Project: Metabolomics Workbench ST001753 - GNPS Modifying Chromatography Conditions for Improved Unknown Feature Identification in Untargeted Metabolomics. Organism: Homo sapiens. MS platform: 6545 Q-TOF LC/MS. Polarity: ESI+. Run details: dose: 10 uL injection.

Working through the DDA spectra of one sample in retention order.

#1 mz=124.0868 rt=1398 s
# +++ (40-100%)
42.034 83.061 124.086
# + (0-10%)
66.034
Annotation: Composition C6H10N3+; not identified further.
Annotated peaks: 42.034 C2H4N+; 66.034 C4H4N+; 83.061 C4H7N2+; 124.086 C6H10N3+ precursor

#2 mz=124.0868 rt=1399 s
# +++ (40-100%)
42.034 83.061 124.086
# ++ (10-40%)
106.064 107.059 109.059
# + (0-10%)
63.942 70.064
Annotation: Composition C6H10N3+; not identified further.
Annotated peaks: 42.034 C2H4N+; 70.064 C4H8N+; 83.061 C4H7N2+; 107.059 C6H7N2+; 124.086 C6H10N3+ precursor

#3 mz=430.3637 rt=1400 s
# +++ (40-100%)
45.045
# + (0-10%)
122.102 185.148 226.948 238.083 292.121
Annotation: Unknown.

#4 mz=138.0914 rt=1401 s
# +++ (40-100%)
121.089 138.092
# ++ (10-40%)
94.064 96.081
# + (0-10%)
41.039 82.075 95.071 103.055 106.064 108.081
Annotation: Composition C8H12NO+; not identified further.
Annotated peaks: 41.039 C3H5+; 96.081 C6H10N+; 103.055 C8H7+; 108.081 C7H10N+; 121.089 C8H11N+•; 138.092 C8H12NO+ precursor
Candidates for C8H12NO [M]+, with the chance of each: 1-hydroxy-3,4,5-trimethylpyridin-1-ium, Cc1c[n+](O)cc(C)c1C, p=18%; 1-hydroxy-2,3,6-trimethylpyridin-1-ium, Cc1ccc(C)[n+](O)c1C, p=10%; 1-hydroxy-2,3,4-trimethylpyridin-1-ium, Cc1cc[n+](O)c(C)c1C, p=8%; 1-hydroxy-2,4,6-trimethylpyridin-1-ium, Cc1cc(C)[n+](O)c(C)c1, p=4%; 1-hydroxy-2,4,5-trimethylpyridin-1-ium, Cc1cc(C)[n+](O)cc1C, p=3%; other, p=57%

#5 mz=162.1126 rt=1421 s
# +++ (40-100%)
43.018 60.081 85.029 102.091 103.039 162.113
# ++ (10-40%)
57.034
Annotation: Composition C7H16NO3+; not identified further. Likely class: Organonitrogen compounds.
Annotated peaks: 43.018 C2H3O+; 57.034 C3H5O+; 60.081 C3H10N+; 85.029 C4H5O2+; 102.091 C5H12NO+; 103.039 C4H7O3+; 162.113 C7H16NO3+ precursor

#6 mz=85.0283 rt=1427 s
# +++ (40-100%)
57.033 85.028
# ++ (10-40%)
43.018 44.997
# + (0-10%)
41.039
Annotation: Composition C4H5O2+; not identified further. Another ion of the same compound would help confirm this.
Annotated peaks: 41.039 C3H5+; 43.018 C2H3O+; 44.997 CHO2+; 57.033 C3H5O+; 85.028 C4H5O2+ precursor

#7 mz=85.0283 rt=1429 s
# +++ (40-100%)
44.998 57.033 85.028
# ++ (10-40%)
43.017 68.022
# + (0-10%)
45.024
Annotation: Composition C4H5O2+; not identified further. Another ion of the same compound would help confirm this.
Annotated peaks: 43.017 C2H3O+; 44.998 CHO2+; 57.033 C3H5O+; 85.028 C4H5O2+ precursor

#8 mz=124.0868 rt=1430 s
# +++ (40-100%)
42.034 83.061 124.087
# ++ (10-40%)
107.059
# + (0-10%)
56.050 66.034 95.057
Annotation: Composition C6H10N3+; not identified further.
Annotated peaks: 42.034 C2H4N+; 56.050 C3H6N+; 66.034 C4H4N+; 83.061 C4H7N2+; 107.059 C6H7N2+; 124.087 C6H10N3+ precursor

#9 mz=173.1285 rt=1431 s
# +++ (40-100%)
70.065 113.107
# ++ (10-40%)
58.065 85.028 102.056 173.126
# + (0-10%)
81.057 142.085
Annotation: Likely formula C8H16N2O2 ([M+H]+, ion C8H17N2O2+).
Annotated peaks: 58.065 C3H8N+; 70.065 C4H8N+; 85.028 C4H5O2+; 102.056 C4H8NO2+; 113.107 C6H13N2+; 142.085 C7H12NO2+; 173.126 C8H17N2O2+ precursor
Candidates for C8H16N2O2 [M+H]+, with the chance of each: 2-(1,4-dimethylpiperazin-2-yl)acetic acid, CN1CCN(C)C(CC(=O)O)C1, p=41%; other, p=59%

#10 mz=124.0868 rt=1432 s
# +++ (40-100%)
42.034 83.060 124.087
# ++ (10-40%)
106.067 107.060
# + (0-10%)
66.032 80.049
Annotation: Composition C6H10N3+; not identified further.
Annotated peaks: 42.034 C2H4N+; 80.049 C5H6N+; 83.060 C4H7N2+; 107.060 C6H7N2+; 124.087 C6H10N3+ precursor

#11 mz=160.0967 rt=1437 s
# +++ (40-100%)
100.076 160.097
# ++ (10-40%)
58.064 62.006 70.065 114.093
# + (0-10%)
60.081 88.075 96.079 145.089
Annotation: Likely formula C7H13NO3 ([M+H]+, ion C7H14NO3+).
Annotated peaks: 58.064 C3H8N+; 60.081 C3H10N+; 70.065 C4H8N+; 88.075 C4H10NO+; 100.076 C5H10NO+; 160.097 C7H14NO3+ precursor
Candidates for C7H13NO3 [M+H]+, with the chance of each: C2:0 N-Acyl 5-aminovaleric acid, CC(=O)NCCCCC(=O)O, p=35%; other, p=65%

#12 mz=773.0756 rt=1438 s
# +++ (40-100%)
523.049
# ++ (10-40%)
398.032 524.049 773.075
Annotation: No confident match or formula.

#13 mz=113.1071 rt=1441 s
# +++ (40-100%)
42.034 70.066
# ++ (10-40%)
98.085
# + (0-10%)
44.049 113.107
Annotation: Composition C6H13N2+; not identified further.
Annotated peaks: 42.034 C2H4N+; 44.049 C2H6N+; 70.066 C4H8N+; 113.107 C6H13N2+ precursor

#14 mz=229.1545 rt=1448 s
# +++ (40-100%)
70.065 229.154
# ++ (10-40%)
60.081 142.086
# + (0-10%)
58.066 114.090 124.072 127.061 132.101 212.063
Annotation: Composition C11H21N2O3+; not identified further.
Annotated peaks: 58.066 C3H8N+; 60.081 C3H10N+; 70.065 C4H8N+; 142.086 C7H12NO2+; 229.154 C11H21N2O3+ precursor
Candidates for C11H20N2O3 [M]+, with the chance of each: Tmap, CC(C(=O)N1CCCC1C(=O)[O-])[N+](C)(C)C, p=30%; other, p=70%

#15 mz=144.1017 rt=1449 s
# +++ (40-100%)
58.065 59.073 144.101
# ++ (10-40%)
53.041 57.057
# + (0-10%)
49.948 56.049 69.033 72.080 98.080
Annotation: Composition C7H14NO2+; not identified further.
Annotated peaks: 56.049 C3H6N+; 58.065 C3H8N+; 69.033 C4H5O+; 72.080 C4H10N+; 144.101 C7H14NO2+ precursor
Candidates for C7H14NO2 [M]+, with the chance of each: trimethyl-(2-oxooxolan-3-yl)azanium, C[N+](C)(C)C1CCOC1=O, p=15%; 4-(trimethylammonio)but-2-enoate, C[N+](C)(C)CC=CC(=O)O, p=7%; other, p=78%

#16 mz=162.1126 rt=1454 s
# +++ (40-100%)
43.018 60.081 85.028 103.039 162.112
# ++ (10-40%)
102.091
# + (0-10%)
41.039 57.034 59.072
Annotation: Composition C7H16NO3+; not identified further.
Annotated peaks: 41.039 C3H5+; 43.018 C2H3O+; 57.034 C3H5O+; 60.081 C3H10N+; 85.028 C4H5O2+; 102.091 C5H12NO+; 103.039 C4H7O3+; 162.112 C7H16NO3+ precursor

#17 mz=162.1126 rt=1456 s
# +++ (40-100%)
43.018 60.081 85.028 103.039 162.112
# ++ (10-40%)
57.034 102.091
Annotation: Composition C7H16NO3+; not identified further. Likely class: Organonitrogen compounds.
Annotated peaks: 43.018 C2H3O+; 57.034 C3H5O+; 60.081 C3H10N+; 85.028 C4H5O2+; 102.091 C5H12NO+; 103.039 C4H7O3+; 162.112 C7H16NO3+ precursor

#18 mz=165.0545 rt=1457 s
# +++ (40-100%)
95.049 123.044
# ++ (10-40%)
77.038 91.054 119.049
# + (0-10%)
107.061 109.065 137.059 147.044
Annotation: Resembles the [M+H-H2O]+ spectrum of Tropic acid (O=C(O)C(CO)c1ccccc1, m/z 149.0597); the precursor differs by +O. Ion formula C9H9O3+. Reads as an extra oxygen (hydroxylated or oxidized form). The formula is firmer than the structure.
Annotated peaks: 77.038 C6H5+; 91.054 C7H7+; 95.049 C6H7O+; 109.065 C7H9O+; 119.049 C8H7O+; 123.044 C7H7O2+; 137.059 C8H9O2+; 147.044 C9H7O2+

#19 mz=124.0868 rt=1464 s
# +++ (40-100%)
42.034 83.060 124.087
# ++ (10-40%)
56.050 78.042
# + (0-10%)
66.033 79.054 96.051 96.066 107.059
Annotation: Composition C6H10N3+; not identified further.
Annotated peaks: 42.034 C2H4N+; 56.050 C3H6N+; 66.033 C4H4N+; 83.060 C4H7N2+; 107.059 C6H7N2+; 124.087 C6H10N3+ precursor

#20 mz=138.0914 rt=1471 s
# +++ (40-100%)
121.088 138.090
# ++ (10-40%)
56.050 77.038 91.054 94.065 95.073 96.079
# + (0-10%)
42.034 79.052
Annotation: Likely formula C8H11NO ([M+H]+, ion C8H12NO+).
Annotated peaks: 42.034 C2H4N+; 56.050 C3H6N+; 77.038 C6H5+; 91.054 C7H7+; 94.065 C6H8N+; 121.088 C8H11N+•; 138.090 C8H12NO+ precursor
Candidates, with the chance of each: 2,4,6-Trimethylpyridine 1-oxide, Cc1cc(C)[n+]([O-])c(C)c1 as [M+H]+, p=25%; 1-hydroxy-2,4,5-trimethylpyridin-1-ium, Cc1cc(C)[n+](O)cc1C as [M]+, p=13%; 1-hydroxy-2,3,6-trimethylpyridin-1-ium, Cc1ccc(C)[n+](O)c1C as [M]+, p=9%; 1-hydroxy-2,3,4-trimethylpyridin-1-ium, Cc1cc[n+](O)c(C)c1C as [M]+, p=7%; 2,3,5-trimethyl-1-oxidopyridin-1-ium, Cc1cc(C)c(C)[n+]([O-])c1 as [M+H]+, p=4%; other, p=42%
